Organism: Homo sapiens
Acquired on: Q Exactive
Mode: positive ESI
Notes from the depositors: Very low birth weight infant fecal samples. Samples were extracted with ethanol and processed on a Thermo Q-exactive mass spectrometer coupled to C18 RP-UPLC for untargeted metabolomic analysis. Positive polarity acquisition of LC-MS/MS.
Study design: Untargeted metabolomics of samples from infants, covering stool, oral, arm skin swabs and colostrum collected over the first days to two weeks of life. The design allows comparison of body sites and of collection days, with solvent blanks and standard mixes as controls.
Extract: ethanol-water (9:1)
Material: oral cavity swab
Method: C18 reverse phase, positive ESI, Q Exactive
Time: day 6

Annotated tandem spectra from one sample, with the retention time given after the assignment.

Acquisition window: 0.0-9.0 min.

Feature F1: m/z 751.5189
# LARGE (over 30%)
751.5184 [C37H76NaO13+ precursor]
# MEDIUM (10 to 30%)
89.0597 [C4H9O2+]
# SMALL (up to 10%)
57.0704 [C4H9+] 71.0858 [C5H11+] 85.1011 [C6H13+] 87.0443 [C4H7O2+] 90.0631 121.0648 [C8H9O+] 125.0962 133.0858 [C6H13O3+]
Assignment: C37H76NaO13+; most likely C37H76O13 as [M+Na]+. No structure assigned. Likely class: Organooxygen compounds. Another ion of the same compound would help confirm this. (p = 0.91). tR 4.5 min.

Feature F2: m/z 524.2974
# LARGE (over 30%)
339.2894 [C21H39O3+]
# MEDIUM (10 to 30%)
69.0701 [C5H9+] 81.0700 [C6H9+] 83.0856 [C6H11+] 95.0855 [C7H11+] 97.1012 [C7H13+] 109.1012 [C8H13+] 121.1011 340.2927
# SMALL (up to 10%)
107.0855 [C8H11+]
Assignment: Ion formula C24H47NO9P+; adduct and structure open. Likely class: Glycerophospholipids. (p = 1.00). tR 4.0 min.

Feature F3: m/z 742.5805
# LARGE (over 30%)
262.2520 [C18H32N+]
# MEDIUM (10 to 30%)
59.0496 [C3H7O+] 544.5088 [C36H66NO2+]
# SMALL (up to 10%)
81.0701 [C6H9+] 86.0864 95.0854 [C7H11+] 134.0312 263.2548
Assignment: C42H80NO9+; most likely C42H79NO9 as [M+H]+. No structure assigned. (p = 0.94). tR 6.1 min.

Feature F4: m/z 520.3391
# LARGE (over 30%)
149.0597 [C9H9O2+] 184.0733 [C5H15NO4P+]
# MEDIUM (10 to 30%)
105.0334 [C7H5O+] 193.0859 [C11H13O3+]
# SMALL (up to 10%)
86.0965 [C5H12N+] 99.0440 [C5H7O2+] 124.9998 [C2H6O4P+] 150.0630 185.0768
Assignment: C26H51NO7P+; most likely C26H50NO7P as [M+H]+. No structure assigned. Likely class: Glycerophospholipids. (p = 0.90). tR 3.8 min.

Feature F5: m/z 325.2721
# LARGE (over 30%)
325.2715 [C20H37O3+ precursor]
# MEDIUM (10 to 30%)
57.0704 [C4H9+] 71.0858 [C5H11+] 81.0700 [C6H9+] 95.0856 [C7H11+] 109.1012 [C8H13+] 121.1012 307.1900 307.2619 [C20H35O2+ (loss of H2O)]
# SMALL (up to 10%)
69.0702 [C5H9+]
Assignment: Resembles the [M+H-H2O]+ spectrum of FA 16:1 (m/z 237.2213); the precursor differs by +C4H8O2. That gives C20H37O3+. The formula is firmer than the structure. tR 4.9 min.

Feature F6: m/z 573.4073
# LARGE (over 30%)
317.1729 [C17H26NaO4+]
# MEDIUM (10 to 30%)
81.0699 [C6H9+] 573.4136 [C33H58NaO6+ precursor]
# SMALL (up to 10%)
57.0703 [C4H9+] 71.0858 [C5H11+] 95.0854 [C7H11+] 107.0501 [C7H7O+] 109.1008 [C8H13+] 207.1019 [C12H15O3+] 500.2525
Assignment: C33H58NaO6+; most likely C33H58O6 as [M+Na]+. No structure assigned. (p = 0.92). tR 5.8 min.

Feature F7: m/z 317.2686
# LARGE (over 30%)
57.0703 [C4H9+] 81.0700 [C6H9+] 95.0855 [C7H11+] 109.1012 [C8H13+] 133.1011 [C10H13+] 149.0597 150.0631 183.1379 217.1952 [C16H25+] 235.2055 [C16H27O+ (loss of C2H10O3)]
Assignment: C18H37O4+; most likely C18H36O4 as [M+H]+. No structure assigned. (p = 0.95). tR 4.0 min.

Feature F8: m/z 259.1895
# LARGE (over 30%)
97.1012 [C7H13+] 125.0961 189.1121 [C9H17O4+ (loss of C5H10)]
# MEDIUM (10 to 30%)
55.0547 [C4H7+] 71.0858 [C5H11+] 83.0856 [C6H11+] 99.0804 [C6H11O+] 107.0855 [C8H11+] 143.1067 [C8H15O2+] 171.1015 [C9H15O3+ (loss of C5H12O)]
Assignment: C14H27O4+; most likely C14H26O4 as [M+H]+. No structure assigned. Likely class: Fatty Acyls. (p = 0.96). tR 3.8 min.
Candidates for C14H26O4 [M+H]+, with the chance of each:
9-(3-methylbutoxy)-9-oxononanoic acid, CC(C)CCOC(=O)CCCCCCCC(=O)O 34%
9-oxo-9-pentoxynonanoic acid, CCCCCOC(=O)CCCCCCCC(=O)O 14%
8-hexanoyloxyoctanoic acid, CCCCCC(=O)OCCCCCCCC(=O)O (in silico) 4%
something else 48%

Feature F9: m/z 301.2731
# LARGE (over 30%)
69.0702 [C5H9+] 81.0701 [C6H9+] 83.0857 [C6H11+] 95.0855 [C7H11+] 113.0597 121.1010 135.1170 [C10H15+] 149.1323 [C11H17+] 237.2223 [C16H29O+ (loss of C2H8O2)] 283.2631 [C18H35O2+ (loss of H2O)]
Assignment: Level 3: related to the [M+H]+ ion of 16-hydroxypalmitic acid, O=C(O)CCCCCCCCCCCCCCCO, with +C2H4 (+28.0313 Da). That gives C18H36O3 ([M+H]+). The formula is firmer than the structure. tR 5.0 min.
